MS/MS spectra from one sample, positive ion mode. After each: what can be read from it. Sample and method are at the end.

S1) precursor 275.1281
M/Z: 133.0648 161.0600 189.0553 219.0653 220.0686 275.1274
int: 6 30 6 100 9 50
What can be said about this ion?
Main product ions: 219.0653 C12H11O4+, 161.0600 C10H9O2+. Likely formula C16H18O4 ([M+H]+, ion C16H19O4+). Likely class: Coumarins and derivatives. Confidence 0.92. RT = 6.8 min.
Possible structures for C16H18O4 [M+H]+ (probability): Coumurrayin, COc1cc(OC)c2ccc(=O)oc2c1CC=C(C)C: 0.12; none of these: 0.88

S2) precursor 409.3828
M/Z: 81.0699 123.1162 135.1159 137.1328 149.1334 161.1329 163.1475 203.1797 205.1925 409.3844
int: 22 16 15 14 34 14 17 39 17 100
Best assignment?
Assigned ions: 203.1797 C15H23+, 163.1475 C12H19+, 149.1334 C11H17+, 81.0699 C6H9+. Ion formula C30H49+; adduct and structure open. Confidence 1.00. RT = 6.9 min

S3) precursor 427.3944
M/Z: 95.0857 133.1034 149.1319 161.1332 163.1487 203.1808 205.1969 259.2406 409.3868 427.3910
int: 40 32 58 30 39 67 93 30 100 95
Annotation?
Fragments: 409.3868 C30H49+, 205.1969 C15H25+, 203.1808 C15H23+, 149.1319 C11H17+. Likely formula C30H50O ([M+H]+, ion C30H51O+). Confidence 0.96. RT = 7.0 min

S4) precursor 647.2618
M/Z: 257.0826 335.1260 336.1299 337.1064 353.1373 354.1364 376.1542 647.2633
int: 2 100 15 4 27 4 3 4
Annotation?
Ion formula C38H40NaO8+; adduct and structure open. Likely class: Coumarins and derivatives. Confidence 0.97. RT = 7.0 min

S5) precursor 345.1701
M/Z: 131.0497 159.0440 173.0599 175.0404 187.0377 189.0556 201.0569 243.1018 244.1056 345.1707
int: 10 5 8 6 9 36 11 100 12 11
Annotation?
Main product ions: 243.1018 C15H15O3+, 201.0569 C12H9O3+, 189.0556 C11H9O3+, 131.0497 C9H7O+. Ion formula C20H25O5+; adduct and structure open. Likely class: Coumarins and derivatives. Confidence 0.98. RT = 7.2 min

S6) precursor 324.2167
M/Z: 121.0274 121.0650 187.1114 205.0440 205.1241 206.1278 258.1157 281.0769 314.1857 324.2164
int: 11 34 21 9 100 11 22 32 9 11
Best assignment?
Fragment formulas: 205.1241 C13H17O2+, 121.0650 C8H9O+, 121.0274 C7H5O2+. Ion formula C18H30NO4+; adduct and structure open. Confidence 0.96. RT = 7.3 min

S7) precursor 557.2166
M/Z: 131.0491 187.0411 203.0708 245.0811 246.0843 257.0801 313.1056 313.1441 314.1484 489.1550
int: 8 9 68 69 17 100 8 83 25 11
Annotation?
Peaks explained: 489.1550 C28H25O8+, 313.1441 C19H21O4+, 257.0801 C15H13O4+, 245.0811 C14H13O4+, 203.0708 C12H11O3+, 187.0411 C11H7O3+. Likely formula C33H32O8 ([M+H]+, ion C33H33O8+). Likely class: Coumarins and derivatives. Confidence 0.94. RT = 8.1 min.
Possible structures for C33H32O8 [M+H]+ (probability): C=CC(C)(C)c1c2c(c(OC3c4c(ccc5ccc(=O)oc45)OC(C)(C)C3O)c3ccc(=O)oc13)C=CC(C)(C)O2: 0.18; none of these: 0.82

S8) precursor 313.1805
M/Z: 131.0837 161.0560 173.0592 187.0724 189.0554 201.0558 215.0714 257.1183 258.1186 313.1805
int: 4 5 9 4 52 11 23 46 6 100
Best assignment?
Assigned ions: 257.1183 C16H17O3+, 215.0714 C13H11O3+, 201.0558 C12H9O3+, 189.0554 C11H9O3+. Likely formula C20H24O3 ([M+H]+, ion C20H25O3+). Confidence 0.93. RT = 8.5 min

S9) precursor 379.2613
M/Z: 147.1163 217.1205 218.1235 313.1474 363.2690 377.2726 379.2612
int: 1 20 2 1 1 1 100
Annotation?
Ion formula C24H36NaO2+; adduct and structure open. Another ion of the same compound would help confirm this. Confidence 0.98. RT = 8.7 min

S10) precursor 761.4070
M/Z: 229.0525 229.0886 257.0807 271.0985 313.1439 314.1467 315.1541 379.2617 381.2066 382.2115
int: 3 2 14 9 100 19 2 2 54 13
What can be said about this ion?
Main product ions: 381.2066 C24H29O4+, 313.1439 C19H21O4+, 271.0985 C16H15O4+, 257.0807 C15H13O4+. Ion formula C48H57O8+; adduct and structure open. Likely class: Coumarins and derivatives. Confidence 0.98. RT = 9.3 min

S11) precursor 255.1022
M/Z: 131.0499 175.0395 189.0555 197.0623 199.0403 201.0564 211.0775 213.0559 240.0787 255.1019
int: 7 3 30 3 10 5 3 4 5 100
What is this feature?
Fragments: 213.0559 C13H9O3+, 201.0564 C12H9O3+, 199.0403 C12H7O3+, 189.0555 C11H9O3+, 175.0395 C10H7O3+, 131.0499 C9H7O+. Level 3: related to the [M+H-H2O]+ ion of Micromarin F, COc1ccc2ccc(=O)oc2c1CC=C(C)CO, with +C (+12.0000 Da). Ion formula C16H15O3+. The link is tentative. RT = 9.9 min

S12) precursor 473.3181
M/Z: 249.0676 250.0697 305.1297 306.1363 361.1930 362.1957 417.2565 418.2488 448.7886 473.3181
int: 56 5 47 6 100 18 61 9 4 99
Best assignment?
Fragments: 417.2565 C25H38O3P+, 361.1930 C21H30O3P+, 249.0676 C13H14O3P+. Likely formula C29H45O3P ([M+H]+, ion C29H46O3P+). Likely class: Benzene and substituted derivatives. Confidence 0.91. RT = 11.5 min.
Possible structures for C29H45O3P [M+H]+ (probability): CC(C)(C)c1ccc(OP(C)(=O)Oc2ccc(C(C)(C)C)cc2C(C)(C)C)c(C(C)(C)C)c1: 0.25; bis(2,4-ditert-butylphenyl) methyl phosphite, COP(Oc1ccc(C(C)(C)C)cc1C(C)(C)C)Oc1ccc(C(C)(C)C)cc1C(C)(C)C: 0.14; Cc1cc(C(C)(C)C)c(OP(O)Oc2ccc(C(C)(C)C)cc2C(C)(C)C)c(C(C)(C)C)c1: 0.11; none of these: 0.50

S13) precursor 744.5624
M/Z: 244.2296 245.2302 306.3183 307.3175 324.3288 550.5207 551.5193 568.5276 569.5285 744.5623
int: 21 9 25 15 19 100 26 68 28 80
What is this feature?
Fragments: 568.5276 C35H70NO4+, 551.5193 C39H67O+, 550.5207 C35H68NO3+, 306.3183 C21H40N+. Ion formula C41H78NO10+; adduct and structure open. Likely class: Sphingolipids. Confidence 0.90. RT = 11.8 min

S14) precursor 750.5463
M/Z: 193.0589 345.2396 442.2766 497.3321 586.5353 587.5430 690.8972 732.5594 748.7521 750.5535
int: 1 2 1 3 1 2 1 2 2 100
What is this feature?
[M+Na]+ of HexCer 35:2;O3, C41H77NO9. Another ion of the same compound would help confirm this. Confidence 0.91. RT = 11.9 min

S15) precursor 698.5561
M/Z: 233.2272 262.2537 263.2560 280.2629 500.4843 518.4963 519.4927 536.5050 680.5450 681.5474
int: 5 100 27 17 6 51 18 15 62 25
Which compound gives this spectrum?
Assigned ions: 680.5450 C40H74NO7+, 262.2537 C18H32N+. Likely formula C40H75NO8 ([M+H]+, ion C40H76NO8+). Likely class: Sphingolipids. Confidence 0.96. RT = 12.0 min

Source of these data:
Source: Citrus sinensis
Mass spectrometer: maXis 4G
Preparation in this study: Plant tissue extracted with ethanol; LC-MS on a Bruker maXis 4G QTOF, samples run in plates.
Sample: genotype: rootstock: Sour Orange; strain: Parson Brown; health: Survivor; material: Roots; hlb disease rating: 2.5
Dataset: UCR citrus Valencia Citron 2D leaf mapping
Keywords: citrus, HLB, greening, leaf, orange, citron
